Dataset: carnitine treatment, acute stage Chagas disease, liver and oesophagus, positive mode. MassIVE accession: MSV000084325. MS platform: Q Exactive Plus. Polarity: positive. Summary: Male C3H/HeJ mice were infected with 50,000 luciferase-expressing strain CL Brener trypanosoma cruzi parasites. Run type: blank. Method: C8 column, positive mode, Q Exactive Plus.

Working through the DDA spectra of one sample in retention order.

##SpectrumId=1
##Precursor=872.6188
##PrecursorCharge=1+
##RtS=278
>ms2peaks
184.0732;100 C5H15NO4P+
86.0968;30 C5H12N+
124.9998;23 C2H6O4P+
575.5026;21 C37H67O4+
67.0548;18 C5H7+
872.6169;18 precursor
81.0704;18 C6H9+
95.0858;14 C7H11+
599.5029;11 C39H67O4+
93.0702;7 C7H9+
$$$$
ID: Precursor ion composition C51H87NO8P+; no structure assigned.

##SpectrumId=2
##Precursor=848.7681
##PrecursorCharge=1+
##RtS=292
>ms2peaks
184.0732;100 C9H12O4+•
575.5023;69 C37H67O4+
67.0548;47 C5H7+
81.0703;46 C6H9+
95.0859;42 C7H11+
551.5028;33 C35H67O4+
86.0968;32 C5H12N+
576.5048;26
71.0861;20 C5H11+
124.9998;19
$$$$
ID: The ion is best explained as C53H102NO6+.

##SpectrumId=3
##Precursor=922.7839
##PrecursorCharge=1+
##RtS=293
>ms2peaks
67.0548;100 C5H7+
81.0704;99 C6H9+
95.0858;77 C7H11+
91.0546;60 C7H7+
93.0702;52 C7H9+
79.0547;51 C6H7+
577.5184;41 C37H69O4+
69.0704;41 C5H9+
601.5186;36 C39H69O4+
105.0701;30 C8H9+
$$$$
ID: [M+NH4]+ of TG 56:7, C59H100O6 (rule-based lipid annotation). Only the total of carbons and double bonds is known.

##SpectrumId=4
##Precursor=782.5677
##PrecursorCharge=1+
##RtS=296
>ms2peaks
184.0731;100 C5H15NO4P+
86.0968;39 C5H12N+
57.0705;28 C4H9+
67.0548;22 C5H7+
124.9998;21 C2H6O4P+
71.0860;21 C5H11+
81.0703;18 C6H9+
91.0545;18 C7H7+
210.0758;17 C10H12NO4+
641.5557;16
$$$$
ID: Composition C44H81NO8P+; not identified further. Confidence 1.00.

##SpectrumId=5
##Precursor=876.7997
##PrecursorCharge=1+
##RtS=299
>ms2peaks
81.0703;100 C6H9+
95.0858;98 C7H11+
577.5168;88
67.0548;88 C5H7+
184.0732;61 C9H12O4+•
603.5322;58
69.0704;56 C5H9+
578.5209;46
83.0858;45 C6H11+
575.5005;40
$$$$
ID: The ion is best explained as C55H106NO6+.

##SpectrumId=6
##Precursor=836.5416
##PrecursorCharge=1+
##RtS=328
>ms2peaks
184.0731;100 C5H15NO4P+
651.5326;68
86.0968;43 C5H12N+
91.0545;28 C7H7+
652.5336;27
67.0548;25 C5H7+
81.0703;22 C6H9+
124.9998;22 C2H6O4P+
79.0546;19 C6H7+
95.0858;19 C7H11+
$$$$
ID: C46H79NO10P+; most likely C46H78NO10P as [M+H]+. No structure assigned. Class: Glycerophospholipids. Confidence 0.97.
